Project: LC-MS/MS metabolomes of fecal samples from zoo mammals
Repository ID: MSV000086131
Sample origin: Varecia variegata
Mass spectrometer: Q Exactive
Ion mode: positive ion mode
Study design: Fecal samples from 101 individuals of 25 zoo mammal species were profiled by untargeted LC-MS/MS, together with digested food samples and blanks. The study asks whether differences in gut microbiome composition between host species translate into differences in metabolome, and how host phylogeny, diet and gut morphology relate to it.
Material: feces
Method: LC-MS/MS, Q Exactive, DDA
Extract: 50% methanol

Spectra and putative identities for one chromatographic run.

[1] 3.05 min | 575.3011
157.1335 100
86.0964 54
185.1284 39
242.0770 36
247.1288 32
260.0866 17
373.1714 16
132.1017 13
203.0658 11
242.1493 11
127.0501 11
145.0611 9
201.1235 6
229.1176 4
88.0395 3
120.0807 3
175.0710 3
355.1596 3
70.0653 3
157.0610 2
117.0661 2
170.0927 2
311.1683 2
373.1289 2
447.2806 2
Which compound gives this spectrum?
Ion C24H43N6O10+, likely [M+H]+ of C24H42N6O10; structure open. Class: Carboxylic acids and derivatives.

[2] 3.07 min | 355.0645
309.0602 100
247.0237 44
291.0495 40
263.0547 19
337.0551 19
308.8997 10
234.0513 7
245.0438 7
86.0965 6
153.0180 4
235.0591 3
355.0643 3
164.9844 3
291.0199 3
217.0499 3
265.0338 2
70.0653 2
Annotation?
Best ion formula, uncertain: C15H15O10+.

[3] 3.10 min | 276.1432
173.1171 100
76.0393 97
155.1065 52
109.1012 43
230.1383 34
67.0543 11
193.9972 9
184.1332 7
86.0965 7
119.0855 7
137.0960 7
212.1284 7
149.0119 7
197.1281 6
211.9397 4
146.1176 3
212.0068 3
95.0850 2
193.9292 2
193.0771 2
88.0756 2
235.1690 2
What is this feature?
Ion C12H22NO6+, likely [M+H]+ of C12H21NO6; structure open. Class: Carboxylic acids and derivatives.
Ranked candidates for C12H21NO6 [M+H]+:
- 0.14 O=C(O)CNC(=O)CCCCCCCC(O)C(=O)O (in silico)
- 0.08 O=C(O)CCCCCCCC(O)C(=O)NCC(=O)O (in silico)
- 0.78 something else

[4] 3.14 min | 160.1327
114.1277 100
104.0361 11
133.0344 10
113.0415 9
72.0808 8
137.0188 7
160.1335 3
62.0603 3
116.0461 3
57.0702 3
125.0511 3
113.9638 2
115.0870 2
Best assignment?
Ion formula C8H18NO2+; adduct and structure open. Class: Carboxylic acids and derivatives.

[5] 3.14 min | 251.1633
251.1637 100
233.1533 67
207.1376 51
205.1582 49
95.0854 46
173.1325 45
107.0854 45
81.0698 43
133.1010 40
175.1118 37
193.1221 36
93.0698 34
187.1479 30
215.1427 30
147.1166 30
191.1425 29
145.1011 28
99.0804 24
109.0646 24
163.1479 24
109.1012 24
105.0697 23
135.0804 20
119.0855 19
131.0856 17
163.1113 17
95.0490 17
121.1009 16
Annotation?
Ion formula C15H23O3+; adduct and structure open.

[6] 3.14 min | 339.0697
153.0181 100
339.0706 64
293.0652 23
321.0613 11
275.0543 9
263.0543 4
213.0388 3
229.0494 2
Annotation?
Ion formula C15H15O9+; adduct and structure open.

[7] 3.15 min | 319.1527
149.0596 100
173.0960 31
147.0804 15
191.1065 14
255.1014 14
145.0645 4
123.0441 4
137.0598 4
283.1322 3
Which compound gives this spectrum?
Best ion formula, uncertain: C18H23O5+.

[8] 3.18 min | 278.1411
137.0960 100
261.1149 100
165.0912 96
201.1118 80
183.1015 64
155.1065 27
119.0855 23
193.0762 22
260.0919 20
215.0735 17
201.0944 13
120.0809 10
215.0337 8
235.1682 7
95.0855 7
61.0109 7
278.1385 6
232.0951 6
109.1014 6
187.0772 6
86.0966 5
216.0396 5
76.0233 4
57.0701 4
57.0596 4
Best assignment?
Ion formula C12H24NO4S+; adduct and structure open.

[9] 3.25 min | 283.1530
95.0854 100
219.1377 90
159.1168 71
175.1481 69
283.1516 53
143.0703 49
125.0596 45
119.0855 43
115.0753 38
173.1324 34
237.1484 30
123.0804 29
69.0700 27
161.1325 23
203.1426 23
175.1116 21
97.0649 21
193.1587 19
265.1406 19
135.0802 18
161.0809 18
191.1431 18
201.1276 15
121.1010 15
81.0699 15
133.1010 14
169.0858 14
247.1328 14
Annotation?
Ion formula C15H23O5+; adduct and structure open.

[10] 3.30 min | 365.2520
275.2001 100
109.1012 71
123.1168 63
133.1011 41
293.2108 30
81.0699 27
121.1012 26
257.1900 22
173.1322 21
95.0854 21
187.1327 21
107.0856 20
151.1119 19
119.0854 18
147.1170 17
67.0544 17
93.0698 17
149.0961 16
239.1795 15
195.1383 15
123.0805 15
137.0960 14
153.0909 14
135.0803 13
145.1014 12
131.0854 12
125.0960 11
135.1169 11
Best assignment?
Ion C18H37O7+, likely [M+H]+ of C18H36O7; structure open.
Ranked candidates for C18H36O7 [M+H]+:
- 0.10 9,10,12,13,18-pentahydroxyoctadecanoic acid, O=C(O)CCCCCCCC(O)C(O)CC(O)C(O)CCCCCO
- 0.90 something else

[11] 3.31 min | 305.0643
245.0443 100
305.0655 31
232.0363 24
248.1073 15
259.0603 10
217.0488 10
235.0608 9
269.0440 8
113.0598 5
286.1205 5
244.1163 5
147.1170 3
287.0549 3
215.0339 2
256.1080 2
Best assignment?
Ion formula C15H13O7+; adduct and structure open.

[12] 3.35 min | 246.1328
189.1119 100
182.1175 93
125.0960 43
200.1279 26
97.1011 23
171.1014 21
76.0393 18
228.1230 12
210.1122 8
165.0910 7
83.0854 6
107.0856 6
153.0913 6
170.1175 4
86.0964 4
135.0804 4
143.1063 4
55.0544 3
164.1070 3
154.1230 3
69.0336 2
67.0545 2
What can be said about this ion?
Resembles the [M+H]+ spectrum of Suberyl glycine (O=C(O)CCCCCCC(=O)NCC(=O)O, m/z 232.1179); the precursor differs by +CH2. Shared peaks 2, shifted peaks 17. Formula C11H19NO5, [M+H]+. Probably one more CH2 (methylated form or homolog); the site is not known.

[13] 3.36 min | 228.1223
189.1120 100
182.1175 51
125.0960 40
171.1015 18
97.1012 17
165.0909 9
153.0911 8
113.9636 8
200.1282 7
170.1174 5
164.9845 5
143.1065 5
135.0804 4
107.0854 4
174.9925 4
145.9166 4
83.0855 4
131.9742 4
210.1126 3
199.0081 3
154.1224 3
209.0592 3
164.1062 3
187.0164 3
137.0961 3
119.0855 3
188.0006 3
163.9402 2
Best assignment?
Ion formula C11H18NO4+; adduct and structure open.
Ranked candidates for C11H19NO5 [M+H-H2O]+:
- 0.13 9-(carboxymethylamino)-9-oxononanoic acid, O=C(O)CCCCCCCC(=O)NCC(=O)O (in silico)
- 0.87 something else

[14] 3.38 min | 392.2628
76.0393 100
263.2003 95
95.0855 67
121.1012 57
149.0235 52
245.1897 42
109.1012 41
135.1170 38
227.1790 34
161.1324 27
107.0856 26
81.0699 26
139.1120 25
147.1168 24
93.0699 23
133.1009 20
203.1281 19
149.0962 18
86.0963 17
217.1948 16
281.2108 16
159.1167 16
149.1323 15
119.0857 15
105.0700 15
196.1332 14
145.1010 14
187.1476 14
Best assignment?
Ion C19H38NO7+, likely [M+H]+ of C19H37NO7; structure open.
Ranked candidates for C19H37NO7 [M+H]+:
- 0.12 O=C(O)CNC(=O)CCCCCCCC(O)C(O)CCCCCC(O)CO (in silico)
- 0.88 something else

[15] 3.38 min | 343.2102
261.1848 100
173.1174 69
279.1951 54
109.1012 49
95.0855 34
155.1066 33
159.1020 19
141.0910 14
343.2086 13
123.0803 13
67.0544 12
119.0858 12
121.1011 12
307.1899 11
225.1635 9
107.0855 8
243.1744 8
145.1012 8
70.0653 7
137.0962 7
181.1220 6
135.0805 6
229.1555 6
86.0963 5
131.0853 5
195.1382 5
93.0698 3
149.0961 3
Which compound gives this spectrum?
Ion formula C18H31O6+; adduct and structure open.

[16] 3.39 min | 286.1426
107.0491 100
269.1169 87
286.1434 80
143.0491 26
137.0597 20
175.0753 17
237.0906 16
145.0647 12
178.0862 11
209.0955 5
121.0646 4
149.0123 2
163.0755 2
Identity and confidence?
[M+H]+ of Coclaurine (C17H19NO3); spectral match. COc1cc2c(cc1O)C(Cc1ccc(O)cc1)NCC2. Compound class: Organoheterocyclic compounds / Isoquinolines and derivatives.

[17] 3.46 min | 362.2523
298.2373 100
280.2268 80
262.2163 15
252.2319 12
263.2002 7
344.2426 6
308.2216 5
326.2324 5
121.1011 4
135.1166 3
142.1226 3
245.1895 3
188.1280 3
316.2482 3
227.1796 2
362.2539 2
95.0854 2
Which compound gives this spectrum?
Ion C18H36NO6+, likely [M+H]+ of C18H35NO6; structure open.
Ranked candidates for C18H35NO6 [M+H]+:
- 0.10 NC(CCCCCCC(O)C(O)CCCCCCCC(=O)O)C(=O)O (in silico)
- 0.90 something else

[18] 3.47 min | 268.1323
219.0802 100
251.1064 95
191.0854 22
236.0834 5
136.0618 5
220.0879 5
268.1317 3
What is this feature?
C17H17NO2, seen as [M+H]+. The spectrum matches 1-methoxy-5,6,6a,7-tetrahydro-4H-dibenzo[de,g]quinolin-2-ol, COc1c(O)cc2c3c1-c1ccccc1CC3NCC2 (MSI level 2). Belongs to Aporphines.

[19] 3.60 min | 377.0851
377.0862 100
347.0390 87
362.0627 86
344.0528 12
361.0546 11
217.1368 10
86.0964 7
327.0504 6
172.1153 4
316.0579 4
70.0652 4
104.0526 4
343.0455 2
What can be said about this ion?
Ion C18H17O9+, likely [M+H]+ of C18H16O9; structure open.

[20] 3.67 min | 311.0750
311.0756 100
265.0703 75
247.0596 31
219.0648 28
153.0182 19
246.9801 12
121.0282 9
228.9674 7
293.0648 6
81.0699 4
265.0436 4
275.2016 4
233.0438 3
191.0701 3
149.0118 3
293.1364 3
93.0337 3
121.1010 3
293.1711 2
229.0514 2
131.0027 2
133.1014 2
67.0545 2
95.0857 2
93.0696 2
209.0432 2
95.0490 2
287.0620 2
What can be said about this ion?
Ion C14H15O8+, likely [M+H]+ of C14H14O8; structure open.

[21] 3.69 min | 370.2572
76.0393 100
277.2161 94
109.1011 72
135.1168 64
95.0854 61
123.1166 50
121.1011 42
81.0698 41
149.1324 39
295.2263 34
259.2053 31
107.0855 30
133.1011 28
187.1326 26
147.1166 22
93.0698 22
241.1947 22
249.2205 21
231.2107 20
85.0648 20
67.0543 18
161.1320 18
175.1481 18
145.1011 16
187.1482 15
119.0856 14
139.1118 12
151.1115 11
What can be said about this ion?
Ion formula C20H36NO5+; adduct and structure open. Class: Carboxylic acids and derivatives.

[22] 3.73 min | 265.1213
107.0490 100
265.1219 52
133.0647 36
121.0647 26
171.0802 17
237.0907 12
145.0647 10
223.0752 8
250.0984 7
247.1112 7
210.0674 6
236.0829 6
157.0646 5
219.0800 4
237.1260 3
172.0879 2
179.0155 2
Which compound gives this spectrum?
Ion formula C18H17O2+; adduct and structure open.
